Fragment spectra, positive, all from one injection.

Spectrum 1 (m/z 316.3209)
316.3207:100 [C19H42NO2+ precursor] / 106.0865:23 / 88.0761:12 / 85.1017:2 [C6H13+] / 298.3099:1
Interpretation: Composition C19H42NO2+; not identified further. Confidence 1.00. Observed at 590 s.

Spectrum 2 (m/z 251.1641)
219.1378:100 [C14H19O2+ (CH4O lost)] / 173.1324:51 [C13H17+ (C2H6O3 lost)] / 145.1011:11 [C11H13+ (C4H10O3 lost)] / 191.1429:10 [C13H19O+ (C2H4O2 lost)] / 131.0856:9 [C10H11+ (C5H12O3 lost)] / 251.1640:4 [C15H23O3+ precursor] / 119.0857:3 / 147.1167:2 / 133.1012:2 / 158.1089:2
Interpretation: Ion C15H23O3+, likely [M+H]+ of C15H22O3; structure open. Confidence 0.96. Observed at 574 s.
Chance of each structure for C15H22O3 [M+H]+: C=C1C2CCC(C)(C)C1CCC(=O)C2C(=O)OC, p=6%; 3-(2-adamantyl)-2-(methoxymethyl)prop-2-enoic acid, COCC(=CC1C2CC3CC(C2)CC1C3)C(=O)O, p=4%; not listed, p=90%

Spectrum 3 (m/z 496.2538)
182.1539:100 [C11H20NO+] / 447.2061:92 / 429.1888:71 / 387.1811:64 [C22H27O6+ (C3H11NO3 lost)] / 401.1969:62 [C23H29O6+ (C2H9NO3 lost)] / 369.1695:58 [C22H25O5+ (C3H13NO4 lost)] / 341.1749:56 / 309.1486:54 / 109.0651:52 [C7H9O+] / 119.0859:52 [C9H11+]
Interpretation: Composition C25H38NO9+; not identified further. Confidence 1.00. Observed at 558 s.

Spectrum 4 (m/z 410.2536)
361.2014:100 [C21H29O5+ (CH7NO lost)] / 329.1743:78 / 333.2054:74 / 143.0703:66 [C7H11O3+] / 301.1788:64 / 163.0753:41 [C10H11O2+] / 115.0756:29 [C6H11O2+] / 149.0597:29 [C9H9O2+] / 233.1536:24 [C15H21O2+ (C7H15NO4 lost)] / 283.1695:23 [C19H23O2+ (C3H13NO4 lost)]
Interpretation: Ion C22H36NO6+, likely [M+NH4]+ of C22H32O6; structure open. Confidence 1.00. Observed at 585 s.

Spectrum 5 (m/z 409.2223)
299.1640:100 [C19H23O3+ (C3H10O4 lost)] / 187.1117:81 [C13H15O+] / 219.1378:52 [C14H19O2+ (C8H14O5 lost)] / 145.1012:36 [C11H13+] / 281.1534:27 [C19H21O2+ (C3H12O5 lost)] / 239.1430:22 / 349.2009:22 [C20H29O5+ (C2H4O2 lost)] / 253.1586:19 / 317.1746:18 [C19H25O4+ (C3H8O3 lost)] / 331.1901:16 [C20H27O4+ (C2H6O3 lost)]
Interpretation: Ion C22H33O7+, likely [M+H]+ of C22H32O7; structure open. Confidence 0.97. Observed at 598 s.

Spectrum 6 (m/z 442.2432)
393.1934:100 [C21H29O7+ (CH7NO lost)] / 315.1588:92 [C19H23O4+ (C3H13NO4 lost)] / 333.1695:78 [C19H25O5+ (C3H11NO3 lost)] / 375.1802:72 [C21H27O6+ (CH9NO2 lost)] / 361.1644:72 [C20H25O6+ (C2H11NO2 lost)] / 273.1487:57 / 347.1853:56 [C20H27O5+ (C2H9NO3 lost)] / 343.1538:56 [C20H23O5+ (C2H13NO3 lost)] / 255.1379:56 / 301.1433:55
Interpretation: Ion C22H36NO8+, likely [M+NH4]+ of C22H32O8; structure open. Confidence 0.97. Observed at 571 s.

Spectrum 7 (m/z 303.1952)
303.1956:100 [C19H27O3+ precursor] / 243.1379:65 [C16H19O2+ (C3H8O lost)] / 271.1332:37 / 229.1225:29 [C15H17O2+ (C4H10O lost)] / 254.1467:29 / 183.1167:28 [C14H15+ (C5H12O3 lost)] / 285.1852:26 [C19H25O2+ (H2O lost)] / 133.1012:23 [C10H13+ (C9H14O3 lost)] / 95.0860:22 [C7H11+] / 151.0754:22 [C9H11O2+ (C10H16O lost)]
Interpretation: Composition C19H27O3+; not identified further. Confidence 1.00. Observed at 596 s.

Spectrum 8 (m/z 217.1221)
217.1223:100 [C14H17O2+ precursor] / 97.0289:31 [C5H5O2+ (C9H12 lost)] / 133.1012:17 [C10H13+ (C4H4O2 lost)] / 157.1011:13 [C12H13+ (C2H4O2 lost)] / 123.0444:13 [C7H7O2+ (C7H10 lost)] / 199.1117:12 [C14H15O+ (H2O lost)] / 171.1168:11 [C13H15+ (CH2O2 lost)] / 105.0702:11 [C8H9+ (C6H8O2 lost)] / 174.0676:9 [C11H10O2+•] / 143.0856:9 [C11H11+ (C3H6O2 lost)]
Interpretation: Composition C14H17O2+; not identified further. Confidence 1.00. Observed at 578 s.

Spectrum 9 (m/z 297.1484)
283.1327:100 [C18H19O3+ (CH2 lost)] / 297.1486:47 [C19H21O3+ precursor] / 265.1223:37 [C18H17O2+ (CH4O lost)] / 205.1226:29 [C13H17O2+ (C6H4O lost)] / 159.1169:20 [C12H15+ (C7H6O3 lost)] / 187.1118:19 [C13H15O+ (C6H6O2 lost)] / 145.1014:18 [C11H13+ (C8H8O3 lost)] / 219.1375:15 / 107.0857:14 [C8H11+ (C11H10O3 lost)] / 233.1172:14 [C14H17O3+ (C5H4 lost)]
Interpretation: Ion formula probably C19H21O3+. Confidence 0.83. Observed at 575 s.

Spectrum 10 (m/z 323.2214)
133.1012:100 [C10H13+ (C9H18O4 lost)] / 231.1741:75 [C16H23O+ (C3H8O3 lost)] / 213.1637:68 [C16H21+ (C3H10O4 lost)] / 147.1168:63 [C11H15+ (C8H16O4 lost)] / 121.1014:45 [C9H13+] / 119.0857:43 [C9H11+] / 91.0547:40 [C7H7+] / 323.2212:40 [C19H31O4+ precursor] / 105.0702:35 [C8H9+] / 171.1168:34 [C13H15+ (C6H16O4 lost)]
Interpretation: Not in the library, but it fragments like Dehydroepiandrosterone (CC12CCC3C(CC=C4CC(O)CCC43C)C1CCC2=O) offset by +34.0055 = +H2O2. Likely C19H30O4, observed as [M+H]+. Treat the relationship as a lead only. Observed at 559 s.

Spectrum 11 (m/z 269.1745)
195.1379:100 [C12H19O2+ (C3H6O2 lost)] / 209.1540:38 [C13H21O2+ (C2H4O2 lost)] / 237.1485:33 [C14H21O3+ (CH4O lost)] / 149.1324:29 [C11H17+ (C4H8O4 lost)] / 109.1015:29 [C8H13+ (C7H12O4 lost)] / 191.1431:26 [C13H19O+ (C2H6O3 lost)] / 107.0859:22 [C8H11+ (C7H14O4 lost)] / 95.0860:22 [C7H11+ (C8H14O4 lost)] / 135.0805:21 [C9H11O+ (C6H14O3 lost)] / 121.1014:16 [C9H13+ (C6H12O4 lost)]
Interpretation: Ion C15H25O4+, likely [M+H]+ of C15H24O4; structure open. Confidence 0.73. Observed at 587 s.

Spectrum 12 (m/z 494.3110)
494.3114:100 [C27H44NO7+ precursor] / 476.3011:85 [C27H42NO6+ (H2O lost)] / 116.0709:30 [C5H10NO2+] / 84.0450:18 [C4H6NO+] / 248.1647:15 [C15H22NO2+] / 156.1022:10 [C8H14NO2+] / 445.1812:7 / 81.0706:7 [C6H9+] / 119.0858:7 [C9H11+] / 107.0858:7 [C8H11+]
Interpretation: Composition C27H44NO7+; not identified further. Confidence 1.00. Observed at 556 s.

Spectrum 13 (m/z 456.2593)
126.1279:100 / 407.2091:67 [C22H31O7+ (CH7NO lost)] / 315.1591:67 / 375.1798:60 / 329.1747:56 [C20H25O4+ (C3H13NO4 lost)] / 255.1383:54 / 347.1853:54 [C20H27O5+ (C3H11NO3 lost)] / 269.1537:52 / 357.1685:51 / 297.1486:46
Interpretation: Composition C23H38NO8+; not identified further. Confidence 0.98. Observed at 598 s.

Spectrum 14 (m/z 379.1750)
305.1382:100 [C17H21O5+ (C3H6O2 lost)] / 231.1015:44 [C14H15O3+ (C6H12O4 lost)] / 255.1014:36 / 347.1855:31 / 245.1171:30 [C15H17O3+ (C5H10O4 lost)] / 287.1278:24 [C17H19O4+ (C3H8O3 lost)] / 379.1718:23 [C20H27O7+ precursor] / 301.1796:23 [C19H25O3+ (CH2O4 lost)] / 227.1064:21 [C15H15O2+ (C5H12O5 lost)] / 241.1221:20 [C16H17O2+ (C4H10O5 lost)]
Interpretation: Ion C20H27O7+, likely [M+H]+ of C20H26O7; structure open. Confidence 0.91. Observed at 558 s.
Chance of each structure for C20H26O7 [M+H]+: COC(=O)CC1OC(=O)C=C2C3(C)CCCC(C)(C(C)=O)C3C(O)C3OC213, p=18%; not listed, p=82%

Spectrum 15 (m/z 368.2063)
221.1169:100 [C13H17O3+ (C6H13NO3 lost)] / 179.1065:81 [C11H15O2+ (C8H15NO4 lost)] / 319.1544:60 [C18H23O5+ (CH7NO lost)] / 203.1066:60 [C13H15O2+ (C6H15NO4 lost)] / 273.1488:50 [C17H21O3+ (C2H9NO3 lost)] / 99.0445:49 [C5H7O2+] / 253.1431:45 / 151.1118:43 [C10H15O+] / 84.0449:40 / 351.1802:40 [C19H27O6+ (NH3 lost)]
Interpretation: Composition C19H30NO6+; not identified further. Confidence 0.99. Observed at 547 s.

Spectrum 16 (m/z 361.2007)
361.2007:100 [C21H29O5+ precursor] / 329.1752:99 [C20H25O4+ (CH4O lost)] / 269.1539:86 [C18H21O2+ (C3H8O3 lost)] / 301.1803:86 [C19H25O3+ (C2H4O2 lost)] / 283.1696:72 [C19H23O2+ (C2H6O3 lost)] / 311.1649:57 [C20H23O3+ (CH6O2 lost)] / 119.0856:51 [C9H11+] / 241.1585:51 [C17H21O+ (C4H8O4 lost)] / 287.1648:50 [C18H23O3+ (C3H6O2 lost)] / 241.1226:48 [C16H17O2+ (C5H12O3 lost)]
Interpretation: Composition C21H29O5+; not identified further. Confidence 1.00. Observed at 599 s.

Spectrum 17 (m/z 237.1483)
205.1223:100 [C13H17O2+ (CH4O lost)] / 177.1273:52 [C12H17O+ (C2H4O2 lost)] / 209.1170:24 / 159.1168:13 [C12H15+ (C2H6O3 lost)] / 163.1117:12 [C11H15O+ (C3H6O2 lost)] / 121.1014:11 [C9H13+ (C5H8O3 lost)] / 237.1474:11 [C14H21O3+ precursor] / 177.0914:10 [C11H13O2+ (C3H8O lost)] / 149.1324:9 [C11H17+ (C3H4O3 lost)] / 107.0859:9 [C8H11+ (C6H10O3 lost)]
Interpretation: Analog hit: Methyl jasmonate | CCC=CCC1C(=O)CCC1CC(=O)OC | [M+H]+ | delta +12.0000 | +C. Likely C14H20O3, observed as [M+H]+. Treat the relationship as a lead only. Observed at 553 s.

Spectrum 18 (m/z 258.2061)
226.1799:100 [C13H24NO2+ (CH4O lost)] / 180.1745:25 [C12H22N+ (C2H6O3 lost)] / 163.1479:23 [C12H19+ (C2H9NO3 lost)] / 208.1694:11 [C13H22NO+ (CH6O2 lost)] / 81.0704:11 [C6H9+ (C8H19NO3 lost)] / 181.1585:10 [C12H21O+ (C2H7NO2 lost)] / 173.1324:9 [C13H17+ (CH11NO3 lost)] / 95.0859:9 [C7H11+ (C7H17NO3 lost)] / 107.0858:8 [C8H11+ (C6H17NO3 lost)] / 83.0860:7 [C6H11+ (C8H17NO3 lost)]
Interpretation: Ion C14H28NO3+, likely [M+H]+ of C14H27NO3; structure open. Confidence 0.99. Observed at 548 s.
Chance of each structure for C14H27NO3 [M+H]+: COC(=O)CCCCCCCCCCCC(N)=O (in silico), p=9%; 14-amino-14-oxotetradecanoic acid, NC(=O)CCCCCCCCCCCCC(=O)O (in silico), p=3%; not listed, p=88%

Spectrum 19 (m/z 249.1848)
249.1848:100 [C16H25O2+ precursor] / 213.1636:32 [C16H21+ (2 H2O lost)] / 231.1742:19 [C16H23O+ (H2O lost)] / 163.1480:15 [C12H19+ (C4H6O2 lost)] / 147.1168:15 [C11H15+ (C5H10O2 lost)] / 133.1012:13 [C10H13+ (C6H12O2 lost)] / 203.1794:12 [C15H23+ (CH2O2 lost)] / 189.1272:11 [C13H17O+ (C3H8O lost)] / 107.0859:11 [C8H11+ (C8H14O2 lost)] / 171.1168:11 [C13H15+ (C3H10O2 lost)]
Interpretation: Composition C16H25O2+; not identified further. Confidence 1.00. Observed at 594 s.

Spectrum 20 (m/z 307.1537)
187.1118:100 [C13H15O+ (C4H8O4 lost)] / 215.1067:97 [C14H15O2+ (C3H8O3 lost)] / 173.0962:81 [C12H13O+ (C5H10O4 lost)] / 247.1331:78 [C15H19O3+ (C2H4O2 lost)] / 275.1282:70 [C16H19O4+ (CH4O lost)] / 145.1013:68 [C11H13+ (C6H10O5 lost)] / 159.1168:63 [C12H15+ (C5H8O5 lost)] / 275.1643:62 / 105.0703:59 [C8H9+] / 233.1171:55 [C14H17O3+ (C3H6O2 lost)]
Interpretation: Composition C17H23O5+; not identified further. Confidence 1.00. Observed at 586 s.

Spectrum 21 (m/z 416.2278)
367.1751:100 [C19H27O7+ (CH7NO lost)] / 335.1484:85 / 275.1278:82 / 289.1434:79 [C17H21O4+ (C3H13NO4 lost)] / 307.1538:76 [C17H23O5+ (C3H11NO3 lost)] / 349.1647:70 [C19H25O6+ (CH9NO2 lost)] / 229.1225:59 / 317.1382:54 [C18H21O5+ (C2H13NO3 lost)] / 215.1067:51 [C14H15O2+] / 257.1172:49
Interpretation: Composition C20H34NO8+; not identified further. Confidence 0.99. Observed at 556 s.

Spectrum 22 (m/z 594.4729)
152.1434:100 [C10H18N+] / 594.4727:76 [C35H64NO6+ precursor] / 224.2009:73 [C14H26NO+] / 576.4625:51 [C35H62NO5+ (H2O lost)] / 558.4526:17 [C35H60NO4+ (2 H2O lost)] / 250.2165:13 [C16H28NO+] / 81.0704:6 [C6H9+] / 107.0860:6 [C8H11+] / 252.1956:6 [C15H26NO2+] / 95.0860:6 [C7H11+]
Interpretation: Composition C35H64NO6+; not identified further. Confidence 0.99. Observed at 583 s.

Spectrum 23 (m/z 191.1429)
191.1430:100 [C13H19O+ precursor] / 135.0805:67 [C9H11O+ (C4H8 lost)] / 131.0857:29 [C10H11+ (C3H8O lost)] / 173.1326:15 [C13H17+ (H2O lost)] / 145.1012:13 [C11H13+ (C2H6O lost)] / 121.1014:12 [C9H13+ (C4H6O lost)] / 93.0704:11 [C7H9+ (C6H10O lost)] / 149.1326:10 [C11H17+ (C2H2O lost)] / 149.0961:10 [C10H13O+ (C3H6 lost)] / 123.0804:8 [C8H11O+ (C5H8 lost)]
Interpretation: Composition C13H19O+; not identified further. Confidence 1.00. Observed at 599 s.

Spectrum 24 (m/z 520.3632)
520.3659:100 [C30H50NO6+ precursor] / 119.0857:25 [C9H11+] / 107.0857:24 [C8H11+] / 95.0860:22 [C7H11+] / 95.0498:21 [C6H7O+] / 145.1012:19 [C11H13+] / 93.0705:18 [C7H9+] / 135.0804:18 [C9H11O+] / 109.0650:17 [C7H9O+] / 109.1013:17 [C8H13+]
Interpretation: Composition C30H50NO6+; not identified further. Confidence 0.94. Observed at 591 s.

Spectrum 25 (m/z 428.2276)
379.1749:100 [C20H27O7+ (CH7NO lost)] / 319.1541:79 [C18H23O5+ (C3H11NO3 lost)] / 347.1483:75 / 287.1278:71 / 301.1433:67 [C18H21O4+ (C3H13NO4 lost)] / 259.1330:55 / 241.1224:52 / 361.1640:45 / 333.1694:42 [C19H25O5+ (C2H9NO3 lost)] / 227.1072:41 [C15H15O2+]
Interpretation: Ion C21H34NO8+, likely [M+NH4]+ of C21H30O8; structure open. Confidence 0.97. Observed at 567 s.

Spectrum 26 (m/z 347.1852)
315.1593:100 [C19H23O4+ (CH4O lost)] / 347.1850:58 [C20H27O5+ precursor] / 255.1383:55 [C17H19O2+ (C3H8O3 lost)] / 287.1644:44 [C18H23O3+ (C2H4O2 lost)] / 227.1429:35 [C16H19O+ (C4H8O4 lost)] / 213.1269:34 / 227.1072:33 [C15H15O2+ (C5H12O3 lost)] / 241.1224:32 [C16H17O2+ (C4H10O3 lost)] / 157.1013:31 [C12H13+ (C8H14O5 lost)] / 269.1539:30 [C18H21O2+ (C2H6O3 lost)]
Interpretation: Composition C20H27O5+; not identified further. Confidence 1.00. Observed at 580 s.

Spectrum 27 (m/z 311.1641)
237.1274:100 [C17H17O+ (C3H6O2 lost)] / 279.1375:28 / 311.1634:12 [C20H23O3+ precursor] / 251.1436:4 [C18H19O+ (C2H4O2 lost)] / 296.1405:4 / 209.1335:3 / 159.1167:2 / 219.1368:2 / 201.1275:2 / 107.0859:2
Interpretation: Composition C20H23O3+; not identified further. Confidence 1.00. Observed at 579 s.

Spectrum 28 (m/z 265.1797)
233.1535:100 [C15H21O2+ (CH4O lost)] / 265.1797:84 [C16H25O3+ precursor] / 95.0496:28 [C6H7O+ (C10H18O2 lost)] / 205.1587:25 [C14H21O+ (C2H4O2 lost)] / 173.1325:24 [C13H17+ (C3H8O3 lost)] / 215.1430:23 [C15H19O+ (CH6O2 lost)] / 205.1226:21 [C13H17O2+ (C3H8O lost)] / 135.0805:18 [C9H11O+ (C7H14O2 lost)] / 121.0650:17 [C8H9O+ (C8H16O2 lost)] / 145.1012:16 [C11H13+ (C5H12O3 lost)]
Interpretation: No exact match. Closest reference: 9a-hydroxy-3,4a,5-trimethyl-5,6,7,8,8a,9-hexahydro-4H-benzo[f][1]benzofuran-2-one, CC1=C2CC3(C)C(C)CCCC3CC2(O)OC1=O ([M+H]+ 251.1642), shifted by +14.0157 (+CH2). Formula C16H24O3, [M+H]+. Treat the relationship as a lead only. Observed at 578 s.

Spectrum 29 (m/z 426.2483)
377.1963:100 [C21H29O6+ (CH7NO lost)] / 299.1641:90 [C19H23O3+ (C3H13NO4 lost)] / 345.1699:89 [C20H25O5+ (C2H11NO2 lost)] / 317.1381:85 / 377.1576:76 / 359.1852:74 [C21H27O5+ (CH9NO2 lost)] / 115.0756:66 [C6H11O2+] / 257.1171:63 / 317.1746:59 [C19H25O4+ (C3H11NO3 lost)] / 331.1904:55 [C20H27O4+ (C2H9NO3 lost)]
Interpretation: Ion C22H36NO7+, likely [M+NH4]+ of C22H32O7; structure open. Confidence 0.98. Observed at 576 s.

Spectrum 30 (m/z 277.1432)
203.1066:100 [C13H15O2+ (C3H6O2 lost)] / 277.1433:19 [C16H21O4+ precursor] / 217.1222:15 [C14H17O2+ (C2H4O2 lost)] / 245.1172:12 [C15H17O3+ (CH4O lost)] / 199.1117:10 [C14H15O+ (C2H6O3 lost)] / 227.1068:8 [C15H15O2+ (CH6O2 lost)] / 171.1169:7 [C13H15+ (C3H6O4 lost)] / 157.1011:6 [C12H13+ (C4H8O4 lost)] / 175.1117:6 [C12H15O+ (C4H6O3 lost)] / 245.1534:5
Interpretation: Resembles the [M+H]+ spectrum of 9-(hydroxymethyl)-3,6-dimethyl-3,3a,4,5,9a,9b-hexahydroazuleno[4,5-b]furan-2,7-dione (CC1=C2C(=O)C=C(CO)C2C2OC(=O)C(C)C2CC1, m/z 263.1278); the precursor differs by +CH2. So [M+H]+ of C16H20O4. The formula is firmer than the structure. Observed at 573 s.

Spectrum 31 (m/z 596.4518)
596.4515:100 [C34H62NO7+ precursor] / 578.4423:37 [C34H60NO6+ (H2O lost)] / 107.0860:35 [C8H11+] / 95.0861:33 [C7H11+] / 121.1016:32 [C9H13+] / 81.0705:32 [C6H9+] / 93.0704:30 [C7H9+] / 145.1013:28 [C11H13+] / 184.0733:26 [C9H12O4+•] / 95.0497:25 [C6H7O+]
Interpretation: Best formula C34H61NO7 as [M+H]+; not identified further. Observed at 587 s.

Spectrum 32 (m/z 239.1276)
165.0910:100 [C10H13O2+ (C3H6O2 lost)] / 207.1016:22 [C12H15O3+ (CH4O lost)] / 179.1067:17 [C11H15O2+ (C2H4O2 lost)] / 239.1262:13 [C13H19O4+ precursor] / 119.0858:9 [C9H11+ (C4H8O4 lost)] / 137.0961:8 [C9H13O+ (C4H6O3 lost)] / 161.0962:6 [C11H13O+ (C2H6O3 lost)] / 161.1325:6 [C12H17+ (CH2O4 lost)] / 207.1380:6 / 109.0651:5 [C7H9O+ (C6H10O3 lost)]
Interpretation: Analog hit: Methyl jasmonate | CCC=CCC1C(=O)CCC1CC(=O)OC | [M+H]+ | delta +13.9793 | +O -H2. Ion C13H19O4+, neutral C13H18O4. Treat the relationship as a lead only. Observed at 550 s.

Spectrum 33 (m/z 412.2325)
363.1801:100 [C20H27O6+ (CH7NO lost)] / 367.3319:83 / 331.1537:82 [C19H23O5+ (C2H11NO2 lost)] / 303.1592:76 [C18H23O4+ (C3H11NO3 lost)] / 285.1484:71 [C18H21O3+ (C3H13NO4 lost)] / 345.1696:70 [C20H25O5+ (CH9NO2 lost)] / 112.0760:67 / 335.1854:62 [C19H27O5+ (C2H7NO2 lost)] / 317.1746:60 [C19H25O4+ (C2H9NO3 lost)] / 119.0857:59 [C9H11+]
Interpretation: Composition C21H34NO7+; not identified further. Confidence 0.99. Observed at 569 s.

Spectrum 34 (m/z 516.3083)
184.0733:100 [C5H15NO4P+] / 104.1074:88 [C5H14NO+] / 86.0970:22 [C5H12N+] / 516.3094:13 [C26H47NO7P+ precursor] / 125.0000:10 [C2H6O4P+] / 498.2981:7 [C26H45NO6P+ (H2O lost)] / 93.0705:2 / 119.0856:1 / 95.0861:1 / 91.0547:1
Interpretation: lysophosphatidylcholine; LPC 18:4; C26H46NO7P; [M+H]+. Double-bond position and branching are not determined. Observed at 571 s.

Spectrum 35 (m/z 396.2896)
96.0812:100 [C6H10N+] / 136.0757:72 [C8H10NO+] / 378.2788:46 [C26H36NO+ (H2O lost)] / 94.0656:39 [C6H8N+] / 93.0704:35 [C7H9+] / 121.1014:30 [C9H13+] / 121.0650:28 [C8H9O+] / 188.1068:26 [C12H14NO+] / 119.0857:20 [C9H11+] / 108.0811:19 [C7H10N+]
Interpretation: Composition C26H38NO2+; not identified further. Confidence 0.99. Observed at 583 s.

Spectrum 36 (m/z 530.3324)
259.2055:100 [C18H27O+] / 241.1949:98 [C18H25+] / 161.1324:96 [C12H17+] / 175.1481:62 [C13H19+] / 133.1012:60 [C10H13+] / 119.0857:58 [C9H11+] / 105.0702:55 [C8H9+] / 147.1168:53 [C11H15+] / 121.1013:45 [C9H13+] / 159.1167:44 [C12H15+]
Interpretation: Ion C27H48NO9+, likely [M+NH4]+ of C27H44O9; structure open. Confidence 0.97. Observed at 591 s.

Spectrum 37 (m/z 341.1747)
341.1747:100 [C21H25O4+ precursor] / 267.1391:71 [C18H19O2+ (C3H6O2 lost)] / 207.1007:43 / 281.1537:33 [C19H21O2+ (C2H4O2 lost)] / 309.1458:32 / 217.1223:31 [C14H17O2+ (C7H8O2 lost)] / 277.1441:31 [C16H21O4+ (C5H4 lost)] / 189.0908:30 [C12H13O2+ (C9H12O2 lost)] / 93.0704:29 [C7H9+] / 121.1014:28 [C9H13+]
Interpretation: Composition C21H25O4+; not identified further. Confidence 0.98. Observed at 595 s.

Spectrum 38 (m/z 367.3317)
367.3317:100 [C22H43N2O2+ precursor] / 183.1855:63 [C11H23N2+ (C11H20O2 lost)] / 349.3212:47 [C22H41N2O+ (H2O lost)] / 166.1589:6 [C11H20N+] / 184.1694:4 [C11H22NO+ (C11H21NO lost)] / 149.1324:3 [C11H17+] / 107.0858:2 / 81.0704:1 / 93.0703:1 / 83.0860:1
Interpretation: Composition C22H43N2O2+; not identified further. Class: Lactams. Confidence 0.98. Observed at 572 s.

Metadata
Source given for the study: environmental samples
Acquired on: Q Exactive
Run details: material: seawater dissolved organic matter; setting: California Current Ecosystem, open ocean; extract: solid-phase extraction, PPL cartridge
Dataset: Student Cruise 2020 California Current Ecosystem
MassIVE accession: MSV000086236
